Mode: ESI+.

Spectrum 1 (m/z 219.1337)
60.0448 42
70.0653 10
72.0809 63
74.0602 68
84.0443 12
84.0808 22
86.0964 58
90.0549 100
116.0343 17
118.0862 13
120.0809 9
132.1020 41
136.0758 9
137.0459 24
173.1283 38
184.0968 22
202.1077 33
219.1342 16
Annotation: Likely formula C9H18N2O4 ([M+H]+, ion C9H19N2O4+). Class: Carboxylic acids and derivatives. Confidence 0.99. Elutes at 55 s.
Structure candidates for C9H18N2O4 [M+H]+, most likely first: 8% Ser-Ile, CCC(C)C(NC(=O)C(N)CO)C(=O)O | 5% Serylleucine, CC(C)CC(NC(=O)C(N)CO)C(=O)O | 87% something else
Peak formulas, by exact mass: 60.0448: C2H6NO+ loss of C7H13NO3 | 70.0653: C4H8N+ loss of C5H11NO4 | 72.0809: C4H10N+ loss of C5H9NO4 | 74.0602: C3H8NO+ loss of C6H11NO3 | 84.0443: C4H6NO+ loss of C5H13NO3 | 84.0808: C5H10N+ loss of C4H9NO4 | 86.0964: C5H12N+ loss of C4H7NO4 | 90.0549: C3H8NO2+ loss of C6H11NO2 | 116.0343: C4H6NO3+ loss of C5H13NO | 118.0862: C5H12NO2+ loss of C4H7NO2 | 120.0809: C8H10N+ loss of CH9NO4 | 132.1020: C6H14NO2+ loss of C3H5NO2 | 136.0758: C8H10NO+ loss of CH9NO3 | 173.1283: C8H17N2O2+ loss of CH2O2 | 184.0968: C9H14NO3+ loss of H2O + NH3 | 202.1077: C9H16NO4+ loss of NH3 | 219.1342: precursor

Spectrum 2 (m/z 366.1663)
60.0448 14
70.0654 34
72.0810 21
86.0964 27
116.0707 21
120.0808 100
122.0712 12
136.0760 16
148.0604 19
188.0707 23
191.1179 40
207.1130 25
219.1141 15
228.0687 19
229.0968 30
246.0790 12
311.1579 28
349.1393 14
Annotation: Likely formula C17H23N3O6 ([M+H]+, ion C17H24N3O6+). Confidence 0.92. Elutes at 56 s.
Structure candidates for C17H23N3O6 [M+H]+, most likely first: 8% Ala-Phe-Glu, CC(N)C(=O)NC(Cc1ccccc1)C(=O)NC(CCC(=O)O)C(=O)O | 8% Phe-Ala-Glu, CC(NC(=O)C(N)Cc1ccccc1)C(=O)NC(CCC(=O)O)C(=O)O | 84% something else
Peak formulas, by exact mass: 60.0448: C2H6NO+ | 70.0654: C4H8N+ | 72.0810: C4H10N+ | 86.0964: C5H12N+ | 116.0707: C5H10NO2+ | 120.0808: C8H10N+ | 122.0712: C6H8N3+ | 136.0760: C8H10NO+ | 148.0604: C5H10NO4+ | 188.0707: C11H10NO2+ loss of C6H14N2O4 | 191.1179: C11H15N2O+ loss of C6H9NO5 | 207.1130: C11H15N2O2+ loss of C6H9NO4 | 219.1141: C12H15N2O2+ loss of C5H9NO4 | 229.0968: C13H13N2O2+ loss of C4H11NO4 | 311.1579: C15H23N2O5+ loss of C2HNO | 349.1393: C17H21N2O6+ loss of NH3

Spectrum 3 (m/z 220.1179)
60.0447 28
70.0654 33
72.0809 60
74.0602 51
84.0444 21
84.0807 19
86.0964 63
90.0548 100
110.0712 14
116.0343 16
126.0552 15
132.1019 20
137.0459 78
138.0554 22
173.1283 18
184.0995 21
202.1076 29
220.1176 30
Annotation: Likely formula C9H17NO5 ([M+H]+, ion C9H18NO5+). Confidence 0.99. Elutes at 56 s.
Structure candidates for C9H17NO5 [M+H]+, most likely first: 36% pantothenic acid, CC(C)(CO)C(O)C(=O)NCCC(=O)O | 5% 2-[(2,4-dihydroxy-3,3-dimethylbutanoyl)amino]propanoic acid, CC(NC(=O)C(O)C(C)(C)CO)C(=O)O | 59% something else
Peak formulas, by exact mass: 60.0447: C2H6NO+ loss of C7H12O4 | 70.0654: C4H8N+ loss of C5H10O5 | 72.0809: C4H10N+ loss of C5H8O5 | 74.0602: C3H8NO+ loss of C6H10O4 | 84.0444: C4H6NO+ loss of C5H12O4 | 84.0807: C5H10N+ loss of C4H8O5 | 86.0964: C5H12N+ loss of C4H6O5 | 90.0548: C3H8NO2+ loss of C6H10O3 | 116.0343: C4H6NO3+ loss of C5H12O2 | 126.0552: C6H8NO2+ loss of C3H10O3 | 132.1019: C6H14NO2+ loss of C3H4O3 | 138.0554: C7H8NO2+ loss of C2H10O3 | 202.1076: C9H16NO4+ loss of H2O | 220.1176: precursor

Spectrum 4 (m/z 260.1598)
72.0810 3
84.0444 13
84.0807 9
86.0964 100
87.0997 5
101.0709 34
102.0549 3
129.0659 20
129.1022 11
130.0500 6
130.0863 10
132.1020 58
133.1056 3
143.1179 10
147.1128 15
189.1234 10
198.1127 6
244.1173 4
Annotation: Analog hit: Gly-Ile | CCC(C)C(NC(=O)CN)C(=O)O | [M+H]+ | delta +71.0371 | +C3H5NO. Likely C11H21N3O4, observed as [M+H]+. The scaffold is a hypothesis. Elutes at 57 s.
Peak formulas, by exact mass: 72.0810: C4H10N+ loss of C7H12N2O4 | 84.0444: C4H6NO+ loss of C7H16N2O3 | 84.0807: C5H10N+ loss of C6H12N2O4 | 86.0964: C5H12N+ loss of C6H10N2O4 | 102.0549: C4H8NO2+ loss of C7H14N2O2 | 129.1022: C6H13N2O+ loss of C5H9NO3 | 130.0500: C5H8NO3+ loss of C6H14N2O | 130.0863: C6H12NO2+ loss of C5H10N2O2 | 132.1020: C6H14NO2+ loss of C5H8N2O2 | 143.1179: C7H15N2O+ loss of C4H7NO3 | 147.1128: C6H15N2O2+ loss of C5H7NO2 | 189.1234: C8H17N2O3+ loss of C3H5NO

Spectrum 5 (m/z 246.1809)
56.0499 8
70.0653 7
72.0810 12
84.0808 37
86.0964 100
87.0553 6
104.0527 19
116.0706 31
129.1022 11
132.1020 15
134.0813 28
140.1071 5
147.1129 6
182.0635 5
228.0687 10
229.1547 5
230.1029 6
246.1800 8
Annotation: Likely formula C11H23N3O3 ([M+H]+, ion C11H24N3O3+). Class: Carboxylic acids and derivatives. Confidence 0.97. Elutes at 58 s.
Structure candidates for C11H23N3O3 [M+H]+, most likely first: 8% Lysylvaline, CC(C)C(NC(=O)C(N)CCCCN)C(=O)O | 5% 2-[[(2S)-2,5-diaminopentanoyl]amino]-3-methylpentanoic acid, CCC(C)C(NC(=O)C(N)CCCN)C(=O)O (in silico) | 4% Valyllysine, CC(C)C(N)C(=O)NC(CCCCN)C(=O)O | 83% something else
Peak formulas, by exact mass: 56.0499: C3H6N+ loss of C8H18N2O3 | 70.0653: C4H8N+ loss of C7H16N2O3 | 72.0810: C4H10N+ loss of C7H14N2O3 | 84.0808: C5H10N+ loss of C6H14N2O3 | 86.0964: C5H12N+ loss of C6H12N2O3 | 87.0553: C3H7N2O+ loss of C8H17NO2 | 116.0706: C5H10NO2+ loss of C6H14N2O | 129.1022: C6H13N2O+ loss of C5H11NO2 | 132.1020: C6H14NO2+ loss of C5H10N2O | 134.0813: C5H12NO3+ loss of C6H12N2 | 140.1071: C8H14NO+ loss of C3H10N2O2 | 147.1129: C6H15N2O2+ loss of C5H9NO | 229.1547: C11H21N2O3+ loss of NH3 | 246.1800: precursor

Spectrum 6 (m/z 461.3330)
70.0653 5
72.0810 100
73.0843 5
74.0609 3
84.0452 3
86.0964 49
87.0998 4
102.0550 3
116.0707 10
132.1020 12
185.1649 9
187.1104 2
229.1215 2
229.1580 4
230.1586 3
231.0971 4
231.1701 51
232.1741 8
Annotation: Composition C22H45N4O6+; not identified further. Class: Carboxylic acids and derivatives. Confidence 0.98. Elutes at 59 s.
Peak formulas, by exact mass: 70.0653: C4H8N+ | 72.0810: C4H10N+ | 86.0964: C5H12N+ | 116.0707: C5H10NO2+ | 132.1020: C6H14NO2+ | 185.1649: C10H21N2O+ | 231.0971: C9H15N2O5+ | 231.1701: C11H23N2O3+

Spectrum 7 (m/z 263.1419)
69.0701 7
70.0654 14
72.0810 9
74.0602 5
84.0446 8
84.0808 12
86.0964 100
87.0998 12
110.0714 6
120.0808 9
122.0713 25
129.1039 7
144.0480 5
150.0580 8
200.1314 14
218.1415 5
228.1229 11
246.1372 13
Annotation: C11H22N2O3S, [M+H]+: H-Ile-Met-OH or an isomer (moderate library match). CCC(C)C(N)C(=O)NC(CCSC)C(=O)O Could also be Leu-met (CSCCC(NC(=O)C(N)CC(C)C)C(=O)O). Belongs to Organic acids and derivatives / Carboxylic acids and derivatives. Elutes at 62 s.
Peak formulas, by exact mass: 69.0701: C5H9+ loss of C6H14N2O3S | 70.0654: C4H8N+ loss of C7H15NO3S | 72.0810: C4H10N+ loss of C7H13NO3S | 74.0602: C3H8NO+ loss of C8H15NO2S | 84.0446: C4H6NO+ loss of C7H17NO2S | 84.0808: C5H10N+ loss of C6H13NO3S | 86.0964: C5H12N+ loss of C6H11NO3S | 120.0808: C8H10N+ loss of C3H13NO3S | 144.0480: C6H10NOS+ loss of C5H13NO2 | 150.0580: C5H12NO2S+ loss of C6H11NO

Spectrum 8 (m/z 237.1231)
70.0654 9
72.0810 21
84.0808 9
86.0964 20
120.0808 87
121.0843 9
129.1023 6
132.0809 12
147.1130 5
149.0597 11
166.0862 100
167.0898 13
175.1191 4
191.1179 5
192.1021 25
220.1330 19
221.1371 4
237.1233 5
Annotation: Likely formula C12H16N2O3 ([M+H]+, ion C12H17N2O3+). Class: Carboxylic acids and derivatives. Confidence 0.99. Elutes at 63 s.
Structure candidates for C12H16N2O3 [M+H]+, most likely first: 26% Ala-phe, CC(N)C(=O)NC(Cc1ccccc1)C(=O)O | 5% beta-Ala-Phe, NCCC(=O)NC(Cc1ccccc1)C(=O)O | 3% 2-[[2-(methylamino)acetyl]amino]-3-phenylpropanoic acid, CNCC(=O)NC(Cc1ccccc1)C(=O)O (in silico) | 66% something else
Peak formulas, by exact mass: 70.0654: C4H8N+ loss of C8H9NO3 | 72.0810: C4H10N+ loss of C8H7NO3 | 84.0808: C5H10N+ loss of C7H7NO3 | 86.0964: C5H12N+ loss of C7H5NO3 | 120.0808: C8H10N+ loss of C4H7NO3 | 129.1023: C6H13N2O+ loss of C6H4O2 | 132.0809: C9H10N+ loss of C3H7NO3 | 149.0597: C9H9O2+ loss of C3H8N2O | 166.0862: C9H12NO2+ loss of C3H5NO | 191.1179: C11H15N2O+ loss of CH2O2 | 192.1021: C11H14NO2+ loss of CH3NO | 237.1233: precursor

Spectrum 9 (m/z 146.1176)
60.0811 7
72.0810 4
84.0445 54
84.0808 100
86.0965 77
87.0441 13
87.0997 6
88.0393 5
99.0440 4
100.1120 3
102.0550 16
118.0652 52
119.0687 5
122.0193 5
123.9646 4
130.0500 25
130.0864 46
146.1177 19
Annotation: Composition C7H16NO2+; not identified further. Confidence 0.99. Elutes at 64 s.
Peak formulas, by exact mass: 60.0811: C3H10N+ loss of C4H6O2 | 72.0810: C4H10N+ loss of C3H6O2 | 84.0445: C4H6NO+ loss of C3H10O | 84.0808: C5H10N+ loss of C2H6O2 | 86.0965: C5H12N+ loss of C2H4O2 | 87.0441: C4H7O2+ loss of C3H9N | 88.0393: C3H6NO2+ loss of C4H10 | 102.0550: C4H8NO2+ loss of C3H8 | 130.0864: C6H12NO2+ loss of CH4 | 146.1177: precursor

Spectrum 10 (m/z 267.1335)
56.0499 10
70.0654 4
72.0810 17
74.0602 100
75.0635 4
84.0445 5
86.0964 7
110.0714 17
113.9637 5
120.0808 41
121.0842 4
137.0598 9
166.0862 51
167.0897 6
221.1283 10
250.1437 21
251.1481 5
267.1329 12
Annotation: Putatively H-Thr-Phe-OH (C13H18N2O4, [M+H]+): O=C(O)C(Cc1ccccc1)NC(=O)C(N)C(C)O. Belongs to Carboxylic acids and derivatives. Elutes at 68 s.
Peak formulas, by exact mass: 56.0499: C3H6N+ | 70.0654: C4H8N+ loss of C9H11NO4 | 72.0810: C4H10N+ loss of C9H9NO4 | 74.0602: C3H8NO+ loss of C10H11NO3 | 84.0445: C4H6NO+ loss of C9H13NO3 | 86.0964: C5H12N+ loss of C8H7NO4 | 120.0808: C8H10N+ phenylalanine immonium | 137.0598: C8H9O2+ loss of C5H10N2O2 | 166.0862: C9H12NO2+ (piece *NC(Cc1ccccc1)C(=O)O) | 221.1283: C12H17N2O2+ loss of CH2O2 | 267.1329: precursor

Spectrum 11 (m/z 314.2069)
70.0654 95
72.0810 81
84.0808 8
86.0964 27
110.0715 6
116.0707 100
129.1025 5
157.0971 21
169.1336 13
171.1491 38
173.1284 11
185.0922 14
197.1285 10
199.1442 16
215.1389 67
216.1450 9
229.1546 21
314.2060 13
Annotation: Likely formula C15H27N3O4 ([M+H]+, ion C15H28N3O4+). Confidence 0.94. Elutes at 68 s.
Peak formulas, by exact mass: 70.0654: C4H8N+ | 72.0810: C4H10N+ | 84.0808: C5H10N+ | 86.0964: C5H12N+ | 110.0715: C5H8N3+ | 116.0707: C5H10NO2+ loss of C10H18N2O2 | 129.1025: C6H13N2O+ loss of C9H15NO3 | 157.0971: C7H13N2O2+ loss of C8H15NO2 | 169.1336: C9H17N2O+ loss of C6H11NO3 | 171.1491: C9H19N2O+ loss of C6H9NO3 | 173.1284: C8H17N2O2+ loss of C7H11NO2 | 185.0922: C8H13N2O3+ loss of C7H15NO | 197.1285: C10H17N2O2+ loss of C5H11NO2 | 199.1442: C10H19N2O2+ loss of C5H9NO2 | 215.1389: C10H19N2O3+ loss of C5H9NO | 229.1546: C11H21N2O3+ loss of C4H7NO | 314.2060: precursor

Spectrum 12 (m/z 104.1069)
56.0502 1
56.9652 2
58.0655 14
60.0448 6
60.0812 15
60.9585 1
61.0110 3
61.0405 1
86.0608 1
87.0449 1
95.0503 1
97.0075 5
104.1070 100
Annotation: [M]+ of C5H14NO: Choline, C[N+](C)(C)CCO. Class: Organonitrogen compounds. Confidence 0.94. Elutes at 70 s.
Structure candidates for C5H14NO [M]+, most likely first: 94% Choline, C[N+](C)(C)CCO | 6% something else
Peak formulas, by exact mass: 56.0502: C3H6N+ loss of C2H8O | 58.0655: C3H8N+ dimethyliminium | 60.0448: C2H6NO+ loss of C3H8 | 60.0812: C3H10N+ protonated trimethylamine | 104.1070: precursor

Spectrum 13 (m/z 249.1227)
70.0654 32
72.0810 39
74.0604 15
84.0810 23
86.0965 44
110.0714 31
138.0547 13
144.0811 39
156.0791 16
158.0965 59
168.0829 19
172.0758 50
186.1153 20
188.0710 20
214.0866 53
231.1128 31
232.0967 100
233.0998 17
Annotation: Composition C13H17N2O3+; not identified further. Confidence 0.94. Elutes at 72 s.
Structure candidates for C13H16N2O3 [M+H]+, most likely first: 20% 2-amino-3-[2-(2-hydroxyethyl)-1H-indol-3-yl]propanoic acid, NC(Cc1c(CCO)[nH]c2ccccc12)C(=O)O | 80% something else
Peak formulas, by exact mass: 70.0654: C4H8N+ loss of C9H9NO3 | 72.0810: C4H10N+ loss of C9H7NO3 | 74.0604: C3H8NO+ loss of C10H9NO2 | 84.0810: C5H10N+ loss of C8H7NO3 | 86.0965: C5H12N+ loss of C8H5NO3 | 138.0547: C7H8NO2+ loss of C6H9NO | 144.0811: C10H10N+ loss of C3H7NO3 | 158.0965: C11H12N+ loss of C2H5NO3 | 172.0758: C11H10NO+ loss of C2H7NO2 | 188.0710: C11H10NO2+ loss of C2H7NO | 214.0866: C13H12NO2+ loss of H2O + NH3 | 231.1128: C13H15N2O2+ loss of H2O | 232.0967: C13H14NO3+ loss of NH3

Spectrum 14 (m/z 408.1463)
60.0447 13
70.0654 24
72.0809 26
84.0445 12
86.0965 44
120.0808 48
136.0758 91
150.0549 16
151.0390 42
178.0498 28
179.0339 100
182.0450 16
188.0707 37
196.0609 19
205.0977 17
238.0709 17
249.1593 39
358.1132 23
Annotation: Likely formula C16H25NO11 ([M+H]+, ion C16H26NO11+). Class: Organooxygen compounds. Confidence 0.92. Elutes at 73 s.
Structure candidates for C16H25NO11 [M+H]+, most likely first: 6% COC1(C(=O)O)CC(O)C(NC(C)=O)C(C(OC(C)=O)C(O)COC(C)=O)O1 (in silico) | 3% COC1(C(=O)O)CC(OC(C)=O)C(NC(C)=O)C(C(O)C(O)COC(C)=O)O1 | 3% COC(COC(C)=O)C(OC(C)=O)C1OC(O)(C(=O)O)CC(O)C1NC(C)=O (in silico) | 88% something else
Peak formulas, by exact mass: 60.0447: C2H6NO+ | 70.0654: C4H8N+ | 72.0809: C4H10N+ | 84.0445: C4H6NO+ | 86.0965: C5H12N+ | 120.0808: C8H10N+ | 136.0758: C8H10NO+ | 150.0549: C8H8NO2+ | 151.0390: C8H7O3+ | 178.0498: C9H8NO3+ | 179.0339: C9H7O4+ | 182.0450: C8H8NO4+ | 188.0707: C11H10NO2+ | 196.0609: C9H10NO4+ | 358.1132: C15H20NO9+ loss of CH6O2

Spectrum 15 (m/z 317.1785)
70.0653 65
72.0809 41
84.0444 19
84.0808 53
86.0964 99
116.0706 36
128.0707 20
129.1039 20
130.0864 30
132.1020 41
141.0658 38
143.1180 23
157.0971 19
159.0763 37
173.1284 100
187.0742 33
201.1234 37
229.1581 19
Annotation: Likely formula C13H24N4O5 ([M+H]+, ion C13H25N4O5+). Confidence 0.91. Elutes at 74 s.
Structure candidates for C13H24N4O5 [M+H]+, most likely first: 9% Gln-Gly-Ile, CCC(C)C(NC(=O)CNC(=O)C(N)CCC(N)=O)C(=O)O | 5% Gln-Gly-Leu, CC(C)CC(NC(=O)CNC(=O)C(N)CCC(N)=O)C(=O)O | 86% something else
Peak formulas, by exact mass: 70.0653: C4H8N+ | 72.0809: C4H10N+ | 84.0444: C4H6NO+ | 84.0808: C5H10N+ | 86.0964: C5H12N+ | 116.0706: C5H10NO2+ | 128.0707: C6H10NO2+ loss of C7H15N3O3 | 130.0864: C6H12NO2+ loss of C7H13N3O3 | 132.1020: C6H14NO2+ loss of C7H11N3O3 | 141.0658: C6H9N2O2+ loss of C7H16N2O3 | 143.1180: C7H15N2O+ loss of C6H10N2O4 | 157.0971: C7H13N2O2+ loss of C6H12N2O3 | 159.0763: C6H11N2O3+ loss of C7H14N2O2 | 173.1284: C8H17N2O2+ loss of C5H8N2O3 | 201.1234: C9H17N2O3+ loss of C4H8N2O2

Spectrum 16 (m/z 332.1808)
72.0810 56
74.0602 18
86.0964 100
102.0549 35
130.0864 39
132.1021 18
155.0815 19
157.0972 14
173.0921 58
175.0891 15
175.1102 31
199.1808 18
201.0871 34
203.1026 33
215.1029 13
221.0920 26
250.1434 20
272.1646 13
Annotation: Likely formula C14H25N3O6 ([M+H]+, ion C14H26N3O6+). Confidence 0.99. Elutes at 78 s.
Peak formulas, by exact mass: 72.0810: C4H10N+ | 74.0602: C3H8NO+ | 86.0964: C5H12N+ | 102.0549: C4H8NO2+ | 130.0864: C6H12NO2+ | 132.1021: C6H14NO2+ | 155.0815: C7H11N2O2+ loss of C7H15NO4 | 157.0972: C7H13N2O2+ loss of C7H13NO4 | 173.0921: C7H13N2O3+ loss of C7H13NO3 | 199.1808: C11H23N2O+ loss of C3H3NO5 | 201.0871: C8H13N2O4+ loss of C6H13NO2 | 203.1026: C8H15N2O4+ loss of C6H11NO2 | 215.1029: C9H15N2O4+ loss of C5H11NO2 | 221.0920: C11H13N2O3+ loss of C3H13NO3

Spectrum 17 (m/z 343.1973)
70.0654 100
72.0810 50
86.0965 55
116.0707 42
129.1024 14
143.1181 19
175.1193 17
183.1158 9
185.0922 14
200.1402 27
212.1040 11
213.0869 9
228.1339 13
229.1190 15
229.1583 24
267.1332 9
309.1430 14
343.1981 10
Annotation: Likely formula C15H26N4O5 ([M+H]+, ion C15H27N4O5+). Class: Carboxylic acids and derivatives. Confidence 0.96. Elutes at 84 s.
Structure candidates for C15H26N4O5 [M+H]+, most likely first: 11% Asn-Ile-Pro, CCC(C)C(NC(=O)C(N)CC(N)=O)C(=O)N1CCCC1C(=O)O | 6% Asn-Leu-Pro, CC(C)CC(NC(=O)C(N)CC(N)=O)C(=O)N1CCCC1C(=O)O | 83% something else
Peak formulas, by exact mass: 70.0654: C4H8N+ | 72.0810: C4H10N+ | 86.0965: C5H12N+ | 116.0707: C5H10NO2+ | 129.1024: C6H13N2O+ | 143.1181: C7H15N2O+ | 175.1193: C6H15N4O2+ loss of C9H12O3 | 185.0922: C8H13N2O3+ loss of C7H14N2O2 | 200.1402: C9H18N3O2+ loss of C6H9NO3 | 212.1040: C9H14N3O3+ loss of C6H13NO2 | 213.0869: C9H13N2O4+ loss of C6H14N2O | 228.1339: C10H18N3O3+ loss of C5H9NO2 | 229.1190: C10H17N2O4+ loss of C5H10N2O | 267.1332: C13H19N2O4+ loss of C2H8N2O | 343.1981: precursor

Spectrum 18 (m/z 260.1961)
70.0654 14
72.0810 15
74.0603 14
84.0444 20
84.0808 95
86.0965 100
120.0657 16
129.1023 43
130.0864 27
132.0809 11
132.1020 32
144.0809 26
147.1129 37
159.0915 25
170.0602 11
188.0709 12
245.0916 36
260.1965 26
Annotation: Likely formula C12H25N3O3 ([M+H]+, ion C12H26N3O3+). Class: Carboxylic acids and derivatives. Confidence 0.99. Elutes at 84 s.
Structure candidates for C12H25N3O3 [M+H]+, most likely first: 10% isoleucyl-lysine, CCC(C)C(N)C(=O)NC(CCCCN)C(=O)O | 90% something else
Peak formulas, by exact mass: 70.0654: C4H8N+ loss of C8H18N2O3 | 72.0810: C4H10N+ loss of C8H16N2O3 | 74.0603: C3H8NO+ loss of C9H18N2O2 | 84.0444: C4H6NO+ loss of C8H20N2O2 | 84.0808: C5H10N+ loss of C7H16N2O3 | 86.0965: C5H12N+ loss of C7H14N2O3 | 120.0657: C4H10NO3+ loss of C8H16N2 | 129.1023: C6H13N2O+ loss of C6H13NO2 | 130.0864: C6H12NO2+ loss of C6H14N2O | 132.0809: C9H10N+ loss of C3H16N2O3 | 132.1020: C6H14NO2+ loss of C6H12N2O | 147.1129: C6H15N2O2+ loss of C6H11NO | 260.1965: precursor

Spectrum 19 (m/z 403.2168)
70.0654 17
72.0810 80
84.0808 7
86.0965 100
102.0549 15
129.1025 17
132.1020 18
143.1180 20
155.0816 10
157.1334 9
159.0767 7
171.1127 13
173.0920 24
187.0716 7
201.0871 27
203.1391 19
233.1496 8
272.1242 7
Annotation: Likely formula C17H30N4O7 ([M+H]+, ion C17H31N4O7+). Confidence 0.97. Elutes at 86 s.
Peak formulas, by exact mass: 70.0654: C4H8N+ | 72.0810: C4H10N+ | 84.0808: C5H10N+ | 86.0965: C5H12N+ | 102.0549: C4H8NO2+ | 129.1025: C6H13N2O+ | 132.1020: C6H14NO2+ | 143.1180: C7H15N2O+ | 155.0816: C7H11N2O2+ | 157.1334: C8H17N2O+ | 159.0767: C6H11N2O3+ | 171.1127: C8H15N2O2+ | 173.0920: C7H13N2O3+ | 187.0716: C7H11N2O4+ | 201.0871: C8H13N2O4+ | 203.1391: C9H19N2O3+ | 233.1496: C10H21N2O4+ loss of C7H10N2O3 | 272.1242: C11H18N3O5+ loss of C6H13NO2

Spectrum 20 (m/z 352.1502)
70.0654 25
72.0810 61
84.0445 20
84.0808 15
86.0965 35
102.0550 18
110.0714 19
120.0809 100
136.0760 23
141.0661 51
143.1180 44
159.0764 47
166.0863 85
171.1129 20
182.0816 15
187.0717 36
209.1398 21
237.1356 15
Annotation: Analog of Glu-Val-Phe (CC(C)C(NC(=O)C(N)CCC(=O)O)C(=O)NC(Cc1ccccc1)C(=O)O); mass difference -42.0470, -C3H6. Likely C16H21N3O6, observed as [M+H]+. The link is tentative. Elutes at 91 s.
Peak formulas, by exact mass: 70.0654: C4H8N+ | 72.0810: C4H10N+ | 84.0445: C4H6NO+ | 84.0808: C5H10N+ | 86.0965: C5H12N+ | 102.0550: C4H8NO2+ | 110.0714: C5H8N3+ | 120.0809: C8H10N+ | 136.0760: C8H10NO+ | 141.0661: C6H9N2O2+ | 143.1180: C7H15N2O+ | 159.0764: C6H11N2O3+ loss of C10H11NO3 | 166.0863: C9H12NO2+ loss of C7H10N2O4 | 171.1129: C8H15N2O2+ loss of C8H7NO4 | 187.0717: C7H11N2O4+ loss of C9H11NO2

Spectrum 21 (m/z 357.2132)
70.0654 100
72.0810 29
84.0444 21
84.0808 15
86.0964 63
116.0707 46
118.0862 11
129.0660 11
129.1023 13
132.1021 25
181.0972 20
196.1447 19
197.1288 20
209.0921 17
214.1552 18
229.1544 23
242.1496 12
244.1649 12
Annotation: Likely formula C16H28N4O5 ([M+H]+, ion C16H29N4O5+). Class: Carboxylic acids and derivatives. Confidence 0.97. Elutes at 94 s.
Structure candidates for C16H28N4O5 [M+H]+, most likely first: 14% Gln-Ile-Pro, CCC(C)C(NC(=O)C(N)CCC(N)=O)C(=O)N1CCCC1C(=O)O | 8% Gln-Leu-Pro, CC(C)CC(NC(=O)C(N)CCC(N)=O)C(=O)N1CCCC1C(=O)O | 78% something else
Peak formulas, by exact mass: 70.0654: C4H8N+ | 72.0810: C4H10N+ | 84.0444: C4H6NO+ | 84.0808: C5H10N+ | 86.0964: C5H12N+ | 116.0707: C5H10NO2+ | 118.0862: C5H12NO2+ | 129.0660: C5H9N2O2+ | 129.1023: C6H13N2O+ | 132.1021: C6H14NO2+ | 181.0972: C9H13N2O2+ loss of C7H16N2O3 | 196.1447: C10H18N3O+ loss of C6H11NO4 | 197.1288: C10H17N2O2+ loss of C6H12N2O3 | 209.0921: C10H13N2O3+ loss of C6H16N2O2 | 214.1552: C10H20N3O2+ loss of C6H9NO3 | 229.1544: C11H21N2O3+ loss of C5H8N2O2 | 242.1496: C11H20N3O3+ loss of C5H9NO2 | 244.1649: C11H22N3O3+ loss of C5H7NO2

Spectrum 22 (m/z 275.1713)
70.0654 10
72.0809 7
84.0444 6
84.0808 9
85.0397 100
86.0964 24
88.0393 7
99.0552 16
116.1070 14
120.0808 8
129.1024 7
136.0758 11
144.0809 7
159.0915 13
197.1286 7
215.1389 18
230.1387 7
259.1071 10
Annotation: Best formula C11H22N4O4 as [M+H]+; not identified further. Elutes at 95 s.
Peak formulas, by exact mass: 70.0654: C4H8N+ | 72.0809: C4H10N+ | 84.0444: C4H6NO+ loss of C7H17N3O3 | 84.0808: C5H10N+ loss of C6H13N3O4 | 85.0397: C3H5N2O+ loss of C8H18N2O3 | 86.0964: C5H12N+ loss of C6H11N3O4 | 88.0393: C3H6NO2+ loss of C8H17N3O2 | 99.0552: C4H7N2O+ loss of C7H16N2O3 | 116.1070: C6H14NO+ loss of C5H9N3O3 | 120.0808: C8H10N+ loss of C3H13N3O4 | 129.1024: C6H13N2O+ loss of C5H10N2O3 | 136.0758: C8H10NO+ loss of C3H13N3O3 | 144.0809: C10H10N+ loss of CH13N3O4 | 159.0915: C10H11N2+ loss of CH12N2O4 | 197.1286: C10H17N2O2+ loss of CH6N2O2 | 215.1389: C10H19N2O3+ loss of CH4N2O

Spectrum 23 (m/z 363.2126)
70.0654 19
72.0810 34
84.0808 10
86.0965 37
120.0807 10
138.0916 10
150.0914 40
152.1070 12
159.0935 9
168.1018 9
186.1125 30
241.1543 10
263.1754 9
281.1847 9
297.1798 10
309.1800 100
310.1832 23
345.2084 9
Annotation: Likely formula C16H30N2O7 ([M+H]+, ion C16H31N2O7+). Class: Carboxylic acids and derivatives. Confidence 0.91. Elutes at 97 s.
Peak formulas, by exact mass: 70.0654: C4H8N+ | 72.0810: C4H10N+ | 84.0808: C5H10N+ | 86.0965: C5H12N+ | 120.0807: C8H10N+ | 138.0916: C8H12NO+ | 150.0914: C9H12NO+ | 152.1070: C9H14NO+ | 168.1018: C9H14NO2+ loss of C7H17NO5 | 186.1125: C9H16NO3+ loss of C7H15NO4 | 241.1543: C12H21N2O3+ loss of C4H10O4 | 263.1754: C15H23N2O2+ loss of CH8O5 | 281.1847: C15H25N2O3+ loss of CH6O4 | 297.1798: C15H25N2O4+ loss of CH6O3 | 309.1800: C16H25N2O4+ loss of 3 H2O

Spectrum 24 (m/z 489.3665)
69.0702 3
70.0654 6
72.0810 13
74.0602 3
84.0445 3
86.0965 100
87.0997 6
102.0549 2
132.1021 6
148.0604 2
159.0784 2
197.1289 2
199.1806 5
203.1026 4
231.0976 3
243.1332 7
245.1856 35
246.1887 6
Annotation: Composition C24H49N4O6+; not identified further. Class: Carboxylic acids and derivatives. Confidence 0.98. Elutes at 98 s.
Structure candidates for C12H24N2O3 [2M+H]+, most likely first: 27% H-Leu-Ile-OH, CCC(C)C(NC(=O)C(N)CC(C)C)C(=O)O | 13% Leucylleucine, CC(C)CC(N)C(=O)NC(CC(C)C)C(=O)O | 11% Isoleucylisoleucine, CCC(C)C(N)C(=O)NC(C(=O)O)C(C)CC | 9% H-Ile-Leu-OH, CCC(C)C(N)C(=O)NC(CC(C)C)C(=O)O | 40% something else
Peak formulas, by exact mass: 70.0654: C4H8N+ | 72.0810: C4H10N+ | 86.0965: C5H12N+ | 132.1021: C6H14NO2+ | 199.1806: C11H23N2O+ | 203.1026: C8H15N2O4+ | 243.1332: C11H19N2O4+ | 245.1856: C12H25N2O3+

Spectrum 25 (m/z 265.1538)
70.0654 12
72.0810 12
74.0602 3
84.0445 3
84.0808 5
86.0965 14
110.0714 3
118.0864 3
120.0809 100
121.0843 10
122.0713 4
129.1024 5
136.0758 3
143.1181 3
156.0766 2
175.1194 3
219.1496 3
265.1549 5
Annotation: Formula C14H20N2O3, ion [M+H]+. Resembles Phenylalanylvaline (CC(C)C(NC(=O)C(N)Cc1ccccc1)C(=O)O) but not peak for peak; possibly an isomer. Compound class: Organic acids and derivatives / Carboxylic acids and derivatives. Elutes at 98 s.
Peak formulas, by exact mass: 70.0654: C4H8N+ loss of C10H13NO3 | 72.0810: C4H10N+ loss of C10H11NO3 | 74.0602: C3H8NO+ loss of C11H13NO2 | 84.0445: C4H6NO+ loss of C10H15NO2 | 84.0808: C5H10N+ loss of C9H11NO3 | 86.0965: C5H12N+ loss of C9H9NO3 | 118.0864: C5H12NO2+ loss of C9H9NO | 120.0809: C8H10N+ loss of C6H11NO3 | 129.1024: C6H13N2O+ loss of C8H8O2 | 219.1496: C13H19N2O+ loss of CH2O2 | 265.1549: precursor

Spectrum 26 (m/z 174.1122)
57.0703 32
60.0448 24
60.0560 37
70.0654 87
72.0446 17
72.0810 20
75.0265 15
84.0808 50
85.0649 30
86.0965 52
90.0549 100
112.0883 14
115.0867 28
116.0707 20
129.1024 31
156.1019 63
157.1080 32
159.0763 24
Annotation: Likely formula C8H15NO3 ([M+H]+, ion C8H16NO3+). Class: Carboxylic acids and derivatives. Confidence 0.97. Elutes at 98 s.
Peak formulas, by exact mass: 57.0703: C4H9+ loss of C4H7NO3 | 60.0448: C2H6NO+ loss of C6H10O2 | 70.0654: C4H8N+ loss of C4H8O3 | 72.0446: C3H6NO+ loss of C5H10O2 | 72.0810: C4H10N+ loss of C4H6O3 | 84.0808: C5H10N+ loss of C3H6O3 | 85.0649: C5H9O+ loss of C3H7NO2 | 86.0965: C5H12N+ loss of C3H4O3 | 90.0549: C3H8NO2+ loss of C5H8O | 116.0707: C5H10NO2+ loss of C3H6O | 156.1019: C8H14NO2+ loss of H2O

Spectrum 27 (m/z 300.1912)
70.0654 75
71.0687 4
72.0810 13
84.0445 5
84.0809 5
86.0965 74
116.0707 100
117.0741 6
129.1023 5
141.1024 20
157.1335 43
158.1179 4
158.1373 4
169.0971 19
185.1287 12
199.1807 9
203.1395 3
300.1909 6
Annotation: Likely formula C14H25N3O4 ([M+H]+, ion C14H26N3O4+). Class: Carboxylic acids and derivatives. Confidence 0.98. Elutes at 100 s.
Structure candidates for C14H25N3O4 [M+H]+, most likely first: 50% Ala-Ile-Pro, CCC(C)C(NC(=O)C(C)N)C(=O)N1CCCC1C(=O)O | 4% Ala-Leu-Pro, CC(C)CC(NC(=O)C(C)N)C(=O)N1CCCC1C(=O)O | 3% Leu-Ala-Pro, CC(C)CC(N)C(=O)NC(C)C(=O)N1CCCC1C(=O)O | 43% something else
Peak formulas, by exact mass: 70.0654: C4H8N+ | 72.0810: C4H10N+ | 84.0445: C4H6NO+ | 84.0809: C5H10N+ | 86.0965: C5H12N+ | 116.0707: C5H10NO2+ loss of C9H16N2O2 | 129.1023: C6H13N2O+ loss of C8H13NO3 | 141.1024: C7H13N2O+ loss of C7H13NO3 | 157.1335: C8H17N2O+ loss of C6H9NO3 | 169.0971: C8H13N2O2+ loss of C6H13NO2 | 185.1287: C9H17N2O2+ loss of C5H9NO2 | 199.1807: C11H23N2O+ loss of C3H3NO3 | 300.1909: precursor

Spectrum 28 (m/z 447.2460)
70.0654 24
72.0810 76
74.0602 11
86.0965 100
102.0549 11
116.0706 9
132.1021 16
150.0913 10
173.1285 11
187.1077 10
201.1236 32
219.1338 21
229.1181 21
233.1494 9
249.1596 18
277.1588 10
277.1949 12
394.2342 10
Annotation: Likely formula C19H34N4O8 ([M+H]+, ion C19H35N4O8+). Confidence 0.91. Elutes at 106 s.
Peak formulas, by exact mass: 70.0654: C4H8N+ | 72.0810: C4H10N+ | 74.0602: C3H8NO+ | 86.0965: C5H12N+ | 102.0549: C4H8NO2+ | 116.0706: C5H10NO2+ | 132.1021: C6H14NO2+ | 150.0913: C9H12NO+ | 173.1285: C8H17N2O2+ | 187.1077: C8H15N2O3+ | 201.1236: C9H17N2O3+ | 219.1338: C9H19N2O4+ | 229.1181: C10H17N2O4+ | 233.1494: C10H21N2O4+ | 249.1596: C14H21N2O2+ loss of C5H14N2O6

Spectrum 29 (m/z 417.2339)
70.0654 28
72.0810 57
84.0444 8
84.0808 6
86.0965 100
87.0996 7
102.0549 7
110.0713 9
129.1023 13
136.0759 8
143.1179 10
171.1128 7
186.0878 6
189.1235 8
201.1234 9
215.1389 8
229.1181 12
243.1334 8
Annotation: Likely formula C18H32N4O7 ([M+H]+, ion C18H33N4O7+). Class: Polypeptides. Confidence 0.97. Elutes at 106 s.
Peak formulas, by exact mass: 70.0654: C4H8N+ | 72.0810: C4H10N+ | 84.0444: C4H6NO+ | 84.0808: C5H10N+ | 86.0965: C5H12N+ | 102.0549: C4H8NO2+ | 110.0713: C5H8N3+ | 129.1023: C6H13N2O+ | 136.0759: C8H10NO+ | 143.1179: C7H15N2O+ | 171.1128: C8H15N2O2+ | 186.0878: C7H12N3O3+ | 189.1235: C8H17N2O3+ | 201.1234: C9H17N2O3+ | 215.1389: C10H19N2O3+ | 229.1181: C10H17N2O4+ loss of C8H16N2O3 | 243.1334: C11H19N2O4+ loss of C7H14N2O3

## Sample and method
Sample origin: Mus musculus
MS platform: Q-Exactive
Preparation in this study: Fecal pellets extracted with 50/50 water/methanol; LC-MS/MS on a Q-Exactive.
Time: collection 13
Material: feces
Medium: high-fat diet
Latitude and longitude as deposited: 32.84 N, 117.26 W
Dose: 8 weeks
Genotype: LDLR knockout
Extract: 50/50 water/methanol
Cage: 2
Treatment: intermittent hypoxia (IHH)
Setting: In chamber
Data set: Mouse Fecal Metabolites
Tags: Mouse, Fecal, Feces
